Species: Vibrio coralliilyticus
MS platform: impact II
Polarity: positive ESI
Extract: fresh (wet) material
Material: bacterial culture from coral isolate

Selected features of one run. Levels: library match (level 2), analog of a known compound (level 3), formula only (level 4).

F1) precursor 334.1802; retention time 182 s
70.0653	0.095 "C4H8N+"
72.0801	0.050 "C4H10N+"
86.0964	1.000 "C5H12N+"
87.0994	0.051
104.0526	0.104 "C4H10NS+"
120.0801	0.160 "C8H10N+"
133.0315	0.084 "C5H9O2S+"
150.0585	0.367 "C5H12NO2S+ (loss of C9H16N2O2)"
157.1335	0.233 "C8H17N2O+ (loss of C6H11NO3S)"
185.1290	0.626 "C9H17N2O2+ (loss of C5H11NO2S)"
187.1076	0.116 "C8H15N2O3+ (loss of C6H13NOS)"
221.0952	0.401 "C8H17N2O3S+ (loss of C6H11NO)"
334.1773	0.170 "C14H28N3O4S+ (precursor)"
-> C14H28N3O4S+; most likely C14H27N3O4S as [M+H]+. No structure assigned. Class: Polypeptides. (p = 0.98).
Chance of each structure for C14H27N3O4S [M+H]+: Ile-Ala-Met, CCC(C)C(N)C(=O)NC(C)C(=O)NC(CCSC)C(=O)O, p=50% | other, p=50%

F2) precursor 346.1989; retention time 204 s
70.0649	0.042 "C4H8N+"
72.0809	0.268 "C4H10N+"
86.0964	1.000 "C5H12N+"
87.1003	0.047
110.0712	0.048 "C5H8N3+"
116.0707	0.050 "C5H10NO2+"
118.0857	0.078 "C5H12NO2+"
127.0872	0.056 "C6H11N2O+"
141.1025	0.058 "C7H13N2O+"
152.0714	0.107 "C8H10NO2+ (loss of C7H18N2O4)"
166.0855	0.061 "C9H12NO2+ (loss of C6H16N2O4)"
169.0983	0.056
183.1137	0.056 "C9H15N2O2+ (loss of C6H13NO4)"
185.1649	0.047 "C10H21N2O+ (loss of C5H7NO5)"
187.1089	0.082
198.0765	0.062 "C9H12NO4+ (loss of C6H16N2O2)"
201.1245	0.119
214.1180	0.104 "C9H16N3O3+ (loss of C6H12O3)"
215.1032	0.114 "C9H15N2O4+ (loss of C6H13NO2)"
228.1347	0.095 "C10H18N3O3+ (loss of C5H10O3)"
229.1183	0.289 "C10H17N2O4+ (loss of C5H11NO2)"
233.1148	0.146 "C12H15N3O2+•"
246.1462	0.055
247.1279	0.045 "C10H19N2O5+ (loss of C5H9NO)"
282.1804	0.070 "C14H24N3O3+ (loss of CH2O2 + H2O)"
328.1880	0.045 "C15H26N3O5+ (loss of H2O)"
346.1988	0.093 "C15H28N3O6+ (precursor)"
-> C15H28N3O6+; most likely C15H27N3O6 as [M+H]+. No structure assigned. Class: Polypeptides. (p = 0.97).
Chance of each structure for C15H27N3O6 [M+H]+: Ile-Asp-Val, CCC(C)C(N)C(=O)NC(CC(=O)O)C(=O)NC(C(=O)O)C(C)C, p=48% | Leu-Asp-Val, CC(C)CC(N)C(=O)NC(CC(=O)O)C(=O)NC(C(=O)O)C(C)C, p=17% | other, p=35%

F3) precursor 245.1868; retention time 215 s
84.0447	0.074
84.0805	0.061 "C5H10N+ (loss of C7H15NO3)"
86.0964	1.000 "C5H12N+ (loss of C7H13NO3)"
87.0994	0.060
120.0809	0.048 "C8H10N+ (loss of C4H15NO3)"
132.1021	0.120 "C6H14NO2+ (loss of C6H11NO)"
197.1285	0.051
245.1873	0.107 "C12H25N2O3+ (precursor)"
-> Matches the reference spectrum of Leucylleucine. Formula C12H24N2O3, ion [M+H]+, structure CC(C)CC(N)C(=O)NC(CC(C)C)C(=O)O. The spectrum does not separate it from H-Leu-Ile-OH (CCC(C)C(NC(=O)C(N)CC(C)C)C(=O)O). (Carboxylic acids and derivatives)

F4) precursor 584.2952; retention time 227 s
70.0650	0.405 "C4H8N+"
86.0965	0.133 "C5H12N+"
102.0543	0.055 "C4H8NO2+"
126.0561	0.040
148.0610	0.083
181.0966	0.073 "C9H13N2O2+"
183.1493	0.116 "C10H19N2O+"
199.1076	0.186 "C9H15N2O3+"
209.0927	0.045 "C10H13N2O3+"
211.1439	0.117 "C11H19N2O2+"
227.1031	0.188 "C10H15N2O4+"
245.1135	1.000 "C10H17N2O5+"
246.1177	0.089
584.2921	0.896 "C26H42N5O10+ (precursor)"
-> Ion formula C26H42N5O10+; adduct and structure open. Class: Polypeptides. (p = 0.99)

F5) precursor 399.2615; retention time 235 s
70.0653	0.262 "C4H8N+"
72.0805	0.085 "C4H10N+"
86.0965	0.449 "C5H12N+"
171.1501	0.059 "C9H19N2O+"
173.0922	1.000 "C7H13N2O3+"
174.0956	0.070
199.1454	0.091
199.1808	0.088 "C11H23N2O+"
203.1389	0.090 "C9H19N2O3+ (loss of C10H16N2O2)"
-> C19H35N4O5+; most likely C19H34N4O5 as [M+H]+. No structure assigned. (p = 0.98)

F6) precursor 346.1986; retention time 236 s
70.0646	0.073 "C4H8N+"
72.0805	0.644 "C4H10N+"
84.0806	0.069 "C5H10N+"
86.0963	1.000 "C5H12N+"
87.1001	0.064
88.0389	0.107 "C3H6NO2+"
110.0708	0.056 "C5H8N3+"
116.0699	0.054 "C5H10NO2+"
118.0867	0.127 "C5H12NO2+"
127.0853	0.060
129.1025	0.049 "C6H13N2O+"
132.1017	0.169 "C6H14NO2+"
141.1023	0.084 "C7H13N2O+"
166.0861	0.052 "C9H12NO2+ (loss of C6H16N2O4)"
185.1644	0.064 "C10H21N2O+ (loss of C5H7NO5)"
187.1079	0.271 "C8H15N2O3+ (loss of C7H13NO3)"
201.1234	0.215 "C9H17N2O3+ (loss of C6H11NO3)"
215.1026	0.428 "C9H15N2O4+ (loss of C6H13NO2)"
229.1182	0.309 "C10H17N2O4+ (loss of C5H11NO2)"
233.1132	0.199 "C9H17N2O5+ (loss of C6H11NO)"
247.1293	0.316 "C10H19N2O5+ (loss of C5H9NO)"
346.1984	0.181 "C15H28N3O6+ (precursor)"
-> C15H28N3O6+; most likely C15H27N3O6 as [M+H]+. No structure assigned. Class: Polypeptides. (p = 0.97).
Chance of each structure for C15H27N3O6 [M+H]+: Val-Asp-Ile, CCC(C)C(NC(=O)C(CC(=O)O)NC(=O)C(N)C(C)C)C(=O)O, p=9% | Val-Asp-Leu, CC(C)CC(NC(=O)C(CC(=O)O)NC(=O)C(N)C(C)C)C(=O)O, p=7% | other, p=84%

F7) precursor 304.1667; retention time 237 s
70.0650	0.075 "C4H8N+"
72.0804	0.775 "C4H10N+"
84.0812	0.085 "C5H10N+"
86.0963	0.209 "C5H12N+"
98.0596	0.053
116.0717	0.049
118.0648	0.055
120.0804	0.068 "C8H10N+ (loss of C8H12N2O3)"
129.1018	0.054 "C6H13N2O+ (loss of C10H9NO2)"
130.0656	0.194 "C9H8N+ (loss of C7H14N2O3)"
132.0808	0.291 "C9H10N+ (loss of C7H12N2O3)"
132.1015	0.069
142.0649	0.066
143.1187	0.050 "C7H15N2O+ (loss of C9H7NO2)"
144.0807	0.277 "C10H10N+ (loss of C6H12N2O3)"
146.0601	0.489 "C9H8NO+ (loss of C7H14N2O2)"
159.0914	0.749 "C10H11N2+ (loss of C6H11NO3)"
160.0953	0.066
170.0602	0.127 "C11H8NO+ (loss of C5H14N2O2)"
171.1124	0.124
188.0708	1.000 "C11H10NO2+ (loss of C5H12N2O)"
189.0736	0.119
203.1402	0.072
205.0973	0.900 "C11H13N2O2+ (loss of C5H9NO)"
206.1013	0.064
287.1401	0.253 "C16H19N2O3+ (loss of NH3)"
288.1434	0.059
304.1663	0.440 "C16H22N3O3+ (precursor)"
-> Tentative: Val-trp (C16H21N3O3, [M+H]+), CC(C)C(N)C(=O)NC(Cc1c[nH]c2ccccc12)C(=O)O, or a close isomer. Class: Organic acids and derivatives / Carboxylic acids and derivatives.

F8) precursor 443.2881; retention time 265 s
70.0648	0.358 "C4H8N+"
72.0804	0.082 "C4H10N+"
86.0964	0.531 "C5H12N+"
116.0701	0.052 "C5H10NO2+"
129.1024	0.046 "C6H13N2O+"
136.0757	0.058 "C8H10NO+"
199.1800	0.081 "C11H23N2O+"
213.1229	0.113 "C10H17N2O3+"
213.1606	0.043 "C11H21N2O2+"
217.1187	1.000 "C9H17N2O4+"
218.1206	0.081
227.1756	0.077 "C12H23N2O2+"
261.1451	0.068 "C11H21N2O5+ (loss of C10H18N2O)"
443.2854	0.064 "C21H39N4O6+ (precursor)"
-> C21H39N4O6+; most likely C21H38N4O6 as [M+H]+. No structure assigned. Class: Polypeptides. (p = 0.98).
Chance of each structure for C21H38N4O6 [M+H]+: CCC(C)C(N)C(=O)NC(C(=O)N1CCCC1C(=O)NC(C(=O)O)C(C)O)C(C)CC (in silico), p=5% | CCC(C)C(NC(=O)C(N)CC(C)C)C(=O)N1CCCC1C(=O)NC(C(=O)O)C(C)O (in silico), p=4% | CCC(C)C(N)C(=O)NC(CC(C)C)C(=O)N1CCCC1C(=O)NC(C(=O)O)C(C)O (in silico), p=3% | other, p=88%

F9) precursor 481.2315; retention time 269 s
70.0648	0.207 "C4H8N+"
72.0808	0.140 "C4H10N+"
86.0962	1.000 "C5H12N+"
87.0997	0.057
116.0708	0.087 "C5H10NO2+"
120.0801	0.292 "C8H10N+"
136.0757	0.300 "C8H10NO+"
157.1334	0.360 "C8H17N2O+"
165.0547	0.128 "C9H9O3+"
169.1346	0.088
182.0812	0.146 "C9H12NO3+"
185.1286	0.163 "C9H17N2O2+"
213.1614	0.064
216.0675	0.052
269.1136	0.102 "C12H17N2O5+"
297.1086	0.364 "C13H17N2O6+ (loss of C9H16N2O2)"
298.1125	0.050
300.1555	0.166 "C13H22N3O5+ (loss of C9H11NO3)"
481.2295	0.139 "C22H33N4O8+ (precursor)"
-> C22H33N4O8+; most likely C22H32N4O8 as [M+H]+. No structure assigned. Class: Polypeptides. (p = 0.93)

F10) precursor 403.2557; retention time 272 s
70.0643	0.081 "C4H8N+"
72.0805	0.286 "C4H10N+"
84.0452	0.058 "C4H6NO+"
84.0811	0.070 "C5H10N+"
86.0964	1.000 "C5H12N+"
102.0544	0.050 "C4H8NO2+"
110.0715	0.054 "C5H8N3+"
116.0708	0.108 "C5H10NO2+"
120.0798	0.079 "C8H10N+"
129.1027	0.100 "C6H13N2O+"
143.1181	0.460 "C7H15N2O+"
152.0703	0.059 "C8H10NO2+"
159.0912	0.050 "C10H11N2+"
162.0768	0.046 "C6H12NO4+"
170.0611	0.047
171.1126	0.152 "C8H15N2O2+"
185.1649	0.058 "C10H21N2O+"
187.1083	0.060 "C8H15N2O3+"
189.1235	0.073 "C8H17N2O3+"
203.1394	0.062 "C9H19N2O3+"
213.1595	0.068 "C11H21N2O2+ (loss of C7H14N2O4)"
215.1385	0.077 "C10H19N2O3+ (loss of C8H16N2O3)"
232.1288	0.116 "C9H18N3O4+ (loss of C9H17NO2)"
233.1505	0.274 "C10H21N2O4+ (loss of C8H14N2O2)"
268.1653	0.072 "C13H22N3O3+ (loss of C5H13NO3)"
284.1975	0.155 "C14H26N3O3+ (loss of C4H9NO3)"
385.2443	0.067 "C18H33N4O5+ (loss of H2O)"
403.2532	0.078 "C18H35N4O6+ (precursor)"
-> C18H35N4O6+; most likely C18H34N4O6 as [M+H]+. No structure assigned. (p = 0.98)

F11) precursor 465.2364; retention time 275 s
70.0650	0.128 "C4H8N+"
72.0808	0.083 "C4H10N+"
84.0446	0.112 "C4H6NO+"
84.0812	0.065 "C5H10N+"
86.0964	0.475 "C5H12N+"
110.0711	0.050 "C5H8N3+"
116.0707	0.059 "C5H10NO2+"
120.0807	1.000 "C8H10N+"
121.0845	0.069
136.0765	0.083 "C8H10NO+"
187.0717	0.110 "C7H11N2O4+"
205.0817	0.161 "C7H13N2O5+"
233.1652	0.236 "C14H21N2O+"
261.1599	0.241 "C15H21N2O2+"
465.2329	0.230 "C22H33N4O7+ (precursor)"
-> C22H33N4O7+; most likely C22H32N4O7 as [M+H]+. No structure assigned. Class: Polypeptides. (p = 0.97)

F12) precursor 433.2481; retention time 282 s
70.0648	0.302 "C4H8N+"
72.0803	0.189 "C4H10N+"
84.0436	0.051 "C4H6NO+"
84.0815	0.054 "C5H10N+"
86.0965	0.837 "C5H12N+"
87.1002	0.099
102.0548	0.054 "C4H8NO2+"
116.0712	0.082 "C5H10NO2+"
120.0811	0.434 "C8H10N+"
129.1017	0.078 "C6H13N2O+"
143.1180	0.078 "C7H15N2O+"
157.1330	0.068 "C8H17N2O+"
159.0916	0.075 "C10H11N2+"
173.0923	1.000 "C7H13N2O3+"
174.0962	0.078
185.1286	0.091 "C9H17N2O2+"
185.1656	0.093 "C10H21N2O+"
205.1168	0.057
213.1598	0.104 "C11H21N2O2+"
219.1346	0.123 "C9H19N2O4+"
227.1756	0.054 "C12H23N2O2+"
229.1179	0.062 "C10H17N2O4+"
233.1640	0.073 "C14H21N2O+"
243.1355	0.099
247.1270	0.088
261.1480	0.076 "C16H21O3+ (loss of C6H12N4O2)"
319.1405	0.062 "C15H19N4O4+ (loss of C7H14O)"
431.2505	0.104
-> C22H33N4O5+; most likely C22H32N4O5 as [M+H]+. No structure assigned. (p = 0.91)
